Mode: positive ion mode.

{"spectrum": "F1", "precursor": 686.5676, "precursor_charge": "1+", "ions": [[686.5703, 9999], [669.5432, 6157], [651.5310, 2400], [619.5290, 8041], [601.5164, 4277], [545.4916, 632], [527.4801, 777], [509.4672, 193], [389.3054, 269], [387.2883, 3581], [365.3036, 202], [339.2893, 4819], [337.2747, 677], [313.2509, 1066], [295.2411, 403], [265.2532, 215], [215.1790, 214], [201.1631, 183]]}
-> Fragments are those of a diacylglycerol. Mass fits DG 18:1_22:5, C43H72O5, as [M+NH4]+. Retention 7.7 min.

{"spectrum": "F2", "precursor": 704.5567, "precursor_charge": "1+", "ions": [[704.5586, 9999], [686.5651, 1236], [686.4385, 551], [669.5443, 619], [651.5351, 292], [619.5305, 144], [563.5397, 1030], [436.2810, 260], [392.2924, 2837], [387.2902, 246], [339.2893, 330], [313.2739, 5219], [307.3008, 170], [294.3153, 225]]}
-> Ion formula C39H79NO7P+; adduct and structure open. Class: Glycerophospholipids. Retention 7.7 min.

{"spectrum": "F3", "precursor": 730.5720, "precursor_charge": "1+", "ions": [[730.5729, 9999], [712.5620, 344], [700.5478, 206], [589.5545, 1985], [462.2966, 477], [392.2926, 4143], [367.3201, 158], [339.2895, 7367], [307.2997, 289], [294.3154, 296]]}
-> Assigned ions: 712.5620 C41H79NO6P+, 589.5545 C39H73O3+, 462.2966 C23H45NO6P+, 392.2926 C20H43NO4P+, 339.2895 C21H39O3+, 294.3154 C20H40N+. Ion formula C41H81NO7P+; adduct and structure open. Class: Glycerophospholipids. Retention 7.7 min.

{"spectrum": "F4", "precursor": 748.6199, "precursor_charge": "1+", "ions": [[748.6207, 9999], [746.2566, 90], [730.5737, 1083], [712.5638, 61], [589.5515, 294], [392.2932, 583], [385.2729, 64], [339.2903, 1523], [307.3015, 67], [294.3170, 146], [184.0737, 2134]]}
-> Main product ions: 339.2903 C21H39O3+, 294.3170 C20H40N+, 184.0737 C5H15NO4P+. [M+H]+ of PC O-34:0, C42H86NO7P (rule-based lipid annotation). Retention 7.7 min.

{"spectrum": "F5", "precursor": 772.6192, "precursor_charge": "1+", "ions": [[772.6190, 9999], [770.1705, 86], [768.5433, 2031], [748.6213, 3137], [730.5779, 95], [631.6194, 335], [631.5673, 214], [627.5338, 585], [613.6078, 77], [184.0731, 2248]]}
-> ether phosphatidylcholine; PC O-36:2; C44H86NO7P; [M+H]+. Only the total of carbons and double bonds is known. Retention 7.7 min.

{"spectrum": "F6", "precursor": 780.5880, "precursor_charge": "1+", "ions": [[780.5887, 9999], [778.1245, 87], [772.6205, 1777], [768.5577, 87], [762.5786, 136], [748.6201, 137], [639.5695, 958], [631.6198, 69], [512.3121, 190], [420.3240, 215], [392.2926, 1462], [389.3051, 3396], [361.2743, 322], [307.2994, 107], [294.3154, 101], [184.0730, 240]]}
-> Fragment formulas: 639.5695 C43H75O3+, 512.3121 C27H47NO6P+, 392.2926 C20H43NO4P+, 389.3051 C25H41O3+, 361.2743 C23H37O3+, 184.0730 C5H15NO4P+. Ion formula C45H83NO7P+; adduct and structure open. Class: Glycerophospholipids. Retention 7.7 min.

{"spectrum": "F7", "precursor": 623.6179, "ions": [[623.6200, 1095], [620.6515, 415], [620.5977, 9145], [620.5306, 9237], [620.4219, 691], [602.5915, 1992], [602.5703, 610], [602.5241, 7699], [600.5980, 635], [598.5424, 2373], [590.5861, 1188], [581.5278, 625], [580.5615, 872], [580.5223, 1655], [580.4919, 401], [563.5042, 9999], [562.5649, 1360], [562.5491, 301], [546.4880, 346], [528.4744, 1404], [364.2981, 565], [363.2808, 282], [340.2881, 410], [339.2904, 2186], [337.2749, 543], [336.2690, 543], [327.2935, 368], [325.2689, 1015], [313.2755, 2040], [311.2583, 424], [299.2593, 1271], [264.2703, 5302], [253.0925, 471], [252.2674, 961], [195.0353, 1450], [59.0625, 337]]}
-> Unknown. Retention 7.7 min.

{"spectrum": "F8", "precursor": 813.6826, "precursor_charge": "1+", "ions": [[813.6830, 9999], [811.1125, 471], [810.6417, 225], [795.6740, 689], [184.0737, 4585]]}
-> Level 3: SM 42:2;O2 | C47H93N2O6P | [M+H]+. Retention 7.8 min.

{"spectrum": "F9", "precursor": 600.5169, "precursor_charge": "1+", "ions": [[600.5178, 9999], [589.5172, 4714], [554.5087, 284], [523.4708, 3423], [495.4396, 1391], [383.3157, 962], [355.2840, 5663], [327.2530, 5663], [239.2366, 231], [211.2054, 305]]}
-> Ion C35H70NO6+, likely [M+NH4]+ of C35H66O6; structure open. Class: Glycerolipids. Retention 7.8 min.

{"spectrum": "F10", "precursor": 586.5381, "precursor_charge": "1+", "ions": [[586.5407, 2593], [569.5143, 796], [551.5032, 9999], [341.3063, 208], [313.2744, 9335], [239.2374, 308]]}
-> Fragments are those of a diacylglycerol. Mass fits DG 16:0_16:0, C35H68O5, as [M+NH4]+. Retention 7.8 min.

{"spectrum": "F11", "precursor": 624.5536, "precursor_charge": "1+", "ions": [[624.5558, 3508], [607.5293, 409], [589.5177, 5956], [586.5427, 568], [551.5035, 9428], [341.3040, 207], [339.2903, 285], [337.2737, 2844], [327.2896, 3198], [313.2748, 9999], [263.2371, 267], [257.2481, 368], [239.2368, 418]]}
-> [M+NH4]+ of DG 35:2, C38H70O5 (rule-based lipid annotation). Retention 7.9 min.

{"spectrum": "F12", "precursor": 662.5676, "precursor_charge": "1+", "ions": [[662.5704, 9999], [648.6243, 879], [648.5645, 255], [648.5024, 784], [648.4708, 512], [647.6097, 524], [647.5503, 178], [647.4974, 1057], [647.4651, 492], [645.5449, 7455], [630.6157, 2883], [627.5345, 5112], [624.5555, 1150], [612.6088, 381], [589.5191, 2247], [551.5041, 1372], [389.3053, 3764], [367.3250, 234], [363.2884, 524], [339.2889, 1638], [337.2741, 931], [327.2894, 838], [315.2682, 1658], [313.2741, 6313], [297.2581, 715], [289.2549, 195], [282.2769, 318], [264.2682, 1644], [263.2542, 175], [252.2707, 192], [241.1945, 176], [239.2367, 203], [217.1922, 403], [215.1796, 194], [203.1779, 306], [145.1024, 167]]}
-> Ion formula C41H76NO5+; adduct and structure open. Class: Glycerolipids. Retention 7.9 min.

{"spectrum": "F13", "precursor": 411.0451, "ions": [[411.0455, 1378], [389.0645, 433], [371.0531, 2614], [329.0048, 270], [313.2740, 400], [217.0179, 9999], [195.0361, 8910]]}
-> No annotation. Retention 7.9 min.

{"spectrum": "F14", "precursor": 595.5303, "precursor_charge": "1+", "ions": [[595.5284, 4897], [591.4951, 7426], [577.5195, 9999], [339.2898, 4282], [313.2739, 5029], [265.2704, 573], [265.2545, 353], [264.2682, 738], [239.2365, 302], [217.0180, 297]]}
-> Best ion formula, uncertain: C37H71O5+. Retention 7.9 min.

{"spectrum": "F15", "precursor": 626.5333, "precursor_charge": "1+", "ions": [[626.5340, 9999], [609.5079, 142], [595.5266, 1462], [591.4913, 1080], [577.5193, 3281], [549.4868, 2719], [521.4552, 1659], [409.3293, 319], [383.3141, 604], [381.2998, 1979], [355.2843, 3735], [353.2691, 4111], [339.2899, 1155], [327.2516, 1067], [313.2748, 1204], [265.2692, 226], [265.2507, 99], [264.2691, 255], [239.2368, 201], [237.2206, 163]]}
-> Ion formula C37H72NO6+; adduct and structure open. Class: Glycerolipids. Retention 7.9 min.

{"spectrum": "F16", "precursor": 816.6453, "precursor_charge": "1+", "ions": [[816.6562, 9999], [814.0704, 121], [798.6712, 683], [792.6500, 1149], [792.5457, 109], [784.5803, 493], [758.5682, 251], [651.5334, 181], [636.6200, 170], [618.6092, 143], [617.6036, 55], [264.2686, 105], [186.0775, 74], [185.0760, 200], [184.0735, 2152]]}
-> Main product ions: 758.5682 C42H81NO8P+, 264.2686 C18H34N+, 184.0735 C5H15NO4P+. Level 3: PC 38:1 | C46H90NO8P | [M+H]+. Sum composition; the individual chains are not resolved. Retention 7.9 min.

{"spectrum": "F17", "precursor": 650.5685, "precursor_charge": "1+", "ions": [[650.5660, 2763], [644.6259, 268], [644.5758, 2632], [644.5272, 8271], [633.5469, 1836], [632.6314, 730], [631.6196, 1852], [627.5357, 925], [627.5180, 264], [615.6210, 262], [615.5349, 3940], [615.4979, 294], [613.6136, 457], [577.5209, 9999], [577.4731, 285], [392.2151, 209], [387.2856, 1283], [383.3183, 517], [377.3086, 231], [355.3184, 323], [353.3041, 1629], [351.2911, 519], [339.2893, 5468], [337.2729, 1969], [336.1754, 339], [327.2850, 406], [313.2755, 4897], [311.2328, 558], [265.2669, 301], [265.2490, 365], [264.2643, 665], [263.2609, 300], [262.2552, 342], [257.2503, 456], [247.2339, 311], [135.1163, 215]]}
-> Assigned ions: 615.5349 C40H71O4+, 577.5209 C37H69O4+, 339.2893 C21H39O3+, 313.2755 C19H37O3+. Best ion formula, uncertain: C40H76NO5+. Retention 7.9 min.

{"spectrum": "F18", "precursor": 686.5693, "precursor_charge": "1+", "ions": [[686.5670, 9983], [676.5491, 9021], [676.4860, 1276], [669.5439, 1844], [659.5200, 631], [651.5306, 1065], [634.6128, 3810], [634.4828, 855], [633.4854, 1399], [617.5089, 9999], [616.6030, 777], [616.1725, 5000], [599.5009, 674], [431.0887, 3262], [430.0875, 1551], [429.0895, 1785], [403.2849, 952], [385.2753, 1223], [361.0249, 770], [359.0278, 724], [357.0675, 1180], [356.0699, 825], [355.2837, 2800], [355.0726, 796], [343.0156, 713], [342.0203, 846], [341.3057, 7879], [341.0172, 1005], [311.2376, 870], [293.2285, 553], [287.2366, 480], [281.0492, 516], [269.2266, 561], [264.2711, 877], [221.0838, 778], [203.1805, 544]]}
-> DG 18:0_22:6, C43H72O5, [M+NH4]+; diacylglycerol by its class-specific fragments. Retention 8.0 min.

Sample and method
Sample origin: Rattus norvegicus
Preparation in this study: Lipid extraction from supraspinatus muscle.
Material: supraspinatus muscle
Health: rotator cuff tear
Time: 60 days after surgery
Setting: right shoulder
Study: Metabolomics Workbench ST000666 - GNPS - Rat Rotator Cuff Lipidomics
